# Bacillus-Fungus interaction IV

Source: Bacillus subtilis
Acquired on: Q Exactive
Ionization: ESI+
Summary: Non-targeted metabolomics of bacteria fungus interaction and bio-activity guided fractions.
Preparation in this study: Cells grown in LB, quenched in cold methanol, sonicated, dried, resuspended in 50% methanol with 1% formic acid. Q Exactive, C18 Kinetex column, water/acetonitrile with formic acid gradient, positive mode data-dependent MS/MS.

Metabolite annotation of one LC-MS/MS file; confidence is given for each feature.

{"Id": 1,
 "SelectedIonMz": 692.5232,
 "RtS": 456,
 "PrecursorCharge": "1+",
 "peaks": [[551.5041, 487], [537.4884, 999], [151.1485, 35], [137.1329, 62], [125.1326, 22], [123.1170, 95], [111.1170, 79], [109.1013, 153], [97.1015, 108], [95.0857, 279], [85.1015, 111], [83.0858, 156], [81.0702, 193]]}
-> Fragments are those of a phosphatidylethanolamine. Mass fits PE 32:0, C37H74NO8P, as [M+H]+.
Annotated peaks: m/z 551.5041 C35H67O4+ (loss of C2H8NO4P) | m/z 537.4884 C34H65O4+ (loss of C3H10NO4P) | m/z 137.1329 C10H17+ | m/z 123.1170 C9H15+ | m/z 111.1170 C8H15+ | m/z 109.1013 C8H13+ | m/z 97.1015 C7H13+ | m/z 95.0857 C7H11+ | m/z 85.1015 C6H13+ | m/z 83.0858 C6H11+ | m/z 81.0702 C6H9+

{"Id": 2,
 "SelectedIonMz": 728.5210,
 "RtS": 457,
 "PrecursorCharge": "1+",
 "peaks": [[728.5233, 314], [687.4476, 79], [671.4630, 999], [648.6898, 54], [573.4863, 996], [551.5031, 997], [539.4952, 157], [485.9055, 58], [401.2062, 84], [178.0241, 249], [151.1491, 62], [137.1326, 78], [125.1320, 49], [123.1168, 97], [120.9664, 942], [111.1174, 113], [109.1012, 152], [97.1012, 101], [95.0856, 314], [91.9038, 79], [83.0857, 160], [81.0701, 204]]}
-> Likely formula C38H76NO8P ([M+Na]+, ion C38H76NNaO8P+). Class: Glycerophospholipids. Estimated probability 0.97.
Structure candidates for C38H76NO8P [M+Na]+, most likely first: PE-NMe(16:0/16:0), CCCCCCCCCCCCCCCC(=O)OCC(COP(=O)(O)OCCNC)OC(=O)CCCCCCCCCCCCCCC, p=0.07 | CCCCCCCCCCCCCCCCC(=O)OCC(COP(=O)(O)OCCNC)OC(=O)CCCCCCCCCCCCCC (in silico), p=0.06 | CCCCCCCCCCCCCCCCC(=O)OC(COC(=O)CCCCCCCCCCCCCC)COP(=O)(O)OCCNC (in silico), p=0.03 | PE-NMe(18:0/14:0), CCCCCCCCCCCCCCCCCC(=O)OCC(COP(=O)(O)OCCNC)OC(=O)CCCCCCCCCCCCC, p=0.03 | other, p=0.81
Annotated peaks: m/z 728.5233 precursor | m/z 671.4630 C35H69NaO8P+ (loss of C3H7N) | m/z 401.2062 C18H35NaO6P+ | m/z 178.0241 C3H10NNaO4P+ | m/z 151.1491 C11H19+ | m/z 137.1326 C10H17+ | m/z 125.1320 C9H17+ | m/z 123.1168 C9H15+ | m/z 111.1174 C8H15+ | m/z 109.1012 C8H13+ | m/z 97.1012 C7H13+ | m/z 95.0856 C7H11+ | m/z 83.0857 C6H11+ | m/z 81.0701 C6H9+

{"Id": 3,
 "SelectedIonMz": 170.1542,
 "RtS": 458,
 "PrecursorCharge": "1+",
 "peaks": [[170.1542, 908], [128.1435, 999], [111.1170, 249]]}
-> Likely formula C10H19NO ([M+H]+, ion C10H20NO+). Estimated probability 0.92.
Annotated peaks: m/z 170.1542 precursor | m/z 128.1435 C8H18N+ (loss of C2H2O) | m/z 111.1170 C8H15+ (loss of C2H5NO)

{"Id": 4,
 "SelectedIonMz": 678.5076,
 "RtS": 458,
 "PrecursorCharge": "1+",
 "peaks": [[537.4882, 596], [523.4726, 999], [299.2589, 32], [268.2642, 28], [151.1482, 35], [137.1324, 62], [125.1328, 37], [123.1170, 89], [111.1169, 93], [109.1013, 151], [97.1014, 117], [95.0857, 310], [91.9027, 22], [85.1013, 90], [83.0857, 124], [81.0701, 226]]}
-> Level 3: PE 31:0 | C36H72NO8P | [M+H]+. Sum composition; the individual chains are not resolved.
Annotated peaks: m/z 537.4882 C34H65O4+ (loss of C2H8NO4P) | m/z 523.4726 C33H63O4+ (loss of C3H10NO4P) | m/z 137.1324 C10H17+ | m/z 123.1170 C9H15+ | m/z 111.1169 C8H15+ | m/z 109.1013 C8H13+ | m/z 97.1014 C7H13+ | m/z 95.0857 C7H11+ | m/z 85.1013 C6H13+ | m/z 83.0857 C6H11+ | m/z 81.0701 C6H9+

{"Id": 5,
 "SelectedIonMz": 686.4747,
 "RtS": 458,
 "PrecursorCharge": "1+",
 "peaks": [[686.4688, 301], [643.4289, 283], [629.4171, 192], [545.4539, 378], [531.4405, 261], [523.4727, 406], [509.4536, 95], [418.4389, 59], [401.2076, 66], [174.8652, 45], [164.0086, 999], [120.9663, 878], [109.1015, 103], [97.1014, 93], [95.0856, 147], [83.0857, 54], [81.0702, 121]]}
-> Likely formula C35H70NO8P ([M+Na]+, ion C35H70NNaO8P+). Class: Glycerophospholipids. Estimated probability 0.99.
Structure candidates for C35H70NO8P [M+Na]+, most likely first: CCCCCCCCCCCCCCC(=O)OCC(COP(=O)(O)OCCNC)OC(=O)CCCCCCCCCCCCC, p=0.09 | CCCCCCCCCCCCCCC(=O)OC(COC(=O)CCCCCCCCCCCCC)COP(=O)(O)OCCNC, p=0.08 | other, p=0.83
Annotated peaks: m/z 686.4688 precursor | m/z 643.4289 C33H65NaO8P+ (loss of C2H5N) | m/z 629.4171 C32H63NaO8P+ (loss of C3H7N) | m/z 545.4539 C33H62NaO4+ (loss of C2H8NO4P) | m/z 509.4536 C30H62NaO4+ (loss of C5H8NO4P) | m/z 418.4389 C27H57NNa+ | m/z 401.2076 C18H35NaO6P+ | m/z 164.0086 C2H8NNaO4P+ | m/z 109.1015 C8H13+ | m/z 97.1014 C7H13+ | m/z 95.0856 C7H11+ | m/z 83.0857 C6H11+ | m/z 81.0702 C6H9+

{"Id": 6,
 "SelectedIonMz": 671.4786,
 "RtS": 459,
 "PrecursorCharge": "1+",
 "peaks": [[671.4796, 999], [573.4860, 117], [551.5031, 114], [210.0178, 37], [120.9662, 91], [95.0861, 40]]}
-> No annotation.

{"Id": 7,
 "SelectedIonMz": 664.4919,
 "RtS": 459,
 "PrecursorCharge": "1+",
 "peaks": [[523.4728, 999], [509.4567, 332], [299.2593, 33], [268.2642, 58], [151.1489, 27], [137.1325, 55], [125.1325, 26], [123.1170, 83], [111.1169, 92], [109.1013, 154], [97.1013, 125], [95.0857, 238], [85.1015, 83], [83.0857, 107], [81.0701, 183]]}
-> phosphatidylethanolamine; PE 30:0; C35H70NO8P; [M+H]+. Only the total of carbons and double bonds is known.
Annotated peaks: m/z 523.4728 C33H63O4+ (loss of C2H8NO4P) | m/z 509.4567 C32H61O4+ (loss of C3H10NO4P) | m/z 268.2642 C17H34NO+ | m/z 137.1325 C10H17+ | m/z 123.1170 C9H15+ | m/z 111.1169 C8H15+ | m/z 109.1013 C8H13+ | m/z 97.1013 C7H13+ | m/z 95.0857 C7H11+ | m/z 85.1015 C6H13+ | m/z 83.0857 C6H11+ | m/z 81.0701 C6H9+

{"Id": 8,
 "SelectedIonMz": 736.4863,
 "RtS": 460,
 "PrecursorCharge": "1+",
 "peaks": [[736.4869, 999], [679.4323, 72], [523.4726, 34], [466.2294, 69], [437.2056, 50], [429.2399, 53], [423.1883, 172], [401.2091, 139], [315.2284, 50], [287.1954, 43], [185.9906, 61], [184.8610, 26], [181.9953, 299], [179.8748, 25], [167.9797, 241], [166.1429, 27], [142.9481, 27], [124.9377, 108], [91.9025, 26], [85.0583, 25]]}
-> Unassigned.
